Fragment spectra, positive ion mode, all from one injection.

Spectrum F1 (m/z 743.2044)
BIG PEAKS, above 25% of base peak | 299.0550 [C16H11O6+],329.0657 [C17H13O7+],353.0659 [C19H13O7+],383.0764 [C20H15O8+],395.0765 [C21H15O8+],413.0869 [C21H17O9+],431.0974 [C21H19O10+],491.1189 [C23H23O12+],545.1299 [C26H25O13+],593.1503 [C27H29O15+],611.1606 [C27H31O16+]
MID-SIZE PEAKS, 5-25% | 73.0291 [C3H5O2+],449.1086 [C21H21O11+],461.1076 [C22H21O11+],515.1194 [C25H23O12+],557.1290,575.1402 [C27H27O14+]
SMALL PEAKS, below 5% | 377.0669 [C21H13O7+]
-> The ion is C32H39O20+. Estimated probability 1.00. RT 1.9 min.

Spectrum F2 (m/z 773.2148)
BIG PEAKS, above 25% of base peak | 299.0549 [C16H11O6+],329.0656 [C17H13O7+],353.0659 [C19H13O7+],383.0761 [C20H15O8+],395.0766 [C21H15O8+],413.0870 [C21H17O9+],431.0975 [C21H19O10+],461.1082 [C22H21O11+],491.1189 [C23H23O12+],515.1185 [C25H23O12+],545.1294 [C26H25O13+],575.1387 [C27H27O14+],593.1511 [C27H29O15+]
MID-SIZE PEAKS, 5-25% | 377.0658 [C21H13O7+],449.1078 [C21H21O11+],557.1288,611.1585 [C27H31O16+]
SMALL PEAKS, below 5% | 365.0663 [C20H13O7+]
-> C33H41O21+; most likely C33H40O21 as [M+H]+. No structure assigned. Class: Flavonoids. Estimated probability 0.98. RT 1.9 min.

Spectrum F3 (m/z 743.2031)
BIG PEAKS, above 25% of base peak | 299.0551 [C16H11O6+],329.0657 [C17H13O7+],353.0656 [C19H13O7+],383.0763 [C20H15O8+],395.0769 [C21H15O8+],413.0868 [C21H17O9+],431.0977 [C21H19O10+],491.1189 [C23H23O12+],545.1300 [C26H25O13+],593.1505 [C27H29O15+],611.1609 [C27H31O16+]
MID-SIZE PEAKS, 5-25% | 73.0290 [C3H5O2+],377.0652 [C21H13O7+],449.1106 [C21H21O11+],461.1077 [C22H21O11+],515.1194 [C25H23O12+],557.1287,575.1432 [C20H31O19+]
-> The ion is C32H39O20+. Class: Flavonoids. Estimated probability 1.00. RT 3.4 min.

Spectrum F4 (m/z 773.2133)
BIG PEAKS, above 25% of base peak | 329.0665 [C17H13O7+],395.0766 [C21H15O8+],461.1115,491.1194 [C23H23O12+],515.1176 [C25H23O12+],545.1298 [C26H25O13+],575.1405 [C27H27O14+],593.1520 [C27H29O15+]
MID-SIZE PEAKS, 5-25% | 299.0559 [C16H11O6+],311.7675,353.0654 [C19H13O7+],383.0794,413.0855 [C21H17O9+],431.0982 [C21H19O10+],527.1156,557.1321,611.1613 [C27H31O16+],647.3072
-> C33H41O21+; most likely C33H40O21 as [M+H]+. No structure assigned. Estimated probability 0.98. RT 3.6 min.

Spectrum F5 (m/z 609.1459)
BIG PEAKS, above 25% of base peak | 297.0390 [C16H9O6+],299.0551 [C16H11O6+],323.0558 [C18H11O6+],327.0501 [C17H11O7+],351.0496 [C19H11O7+],365.0656 [C20H13O7+],381.0608 [C20H13O8+],447.0932 [C21H19O11+]
MID-SIZE PEAKS, 5-25% | 85.0290 [C4H5O2+],269.0439 [C15H9O5+],315.0500 [C16H11O7+],347.0550,353.0672 [C19H13O7+],383.0773 [C20H15O8+],393.0614,401.0880 [C20H17O9+],411.0715 [C21H15O9+],429.0817 [C21H17O10+]
-> The ion is C27H29O16+. Estimated probability 1.00. RT 3.7 min.

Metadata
Sample origin: Phlox paniculata
Instrument: Orbitrap Fusion
Study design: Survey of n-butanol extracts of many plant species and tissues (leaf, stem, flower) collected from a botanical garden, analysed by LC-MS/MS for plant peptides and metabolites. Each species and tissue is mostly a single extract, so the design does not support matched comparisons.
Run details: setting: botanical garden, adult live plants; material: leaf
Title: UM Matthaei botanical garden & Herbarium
Tags: Plant peptides
MassIVE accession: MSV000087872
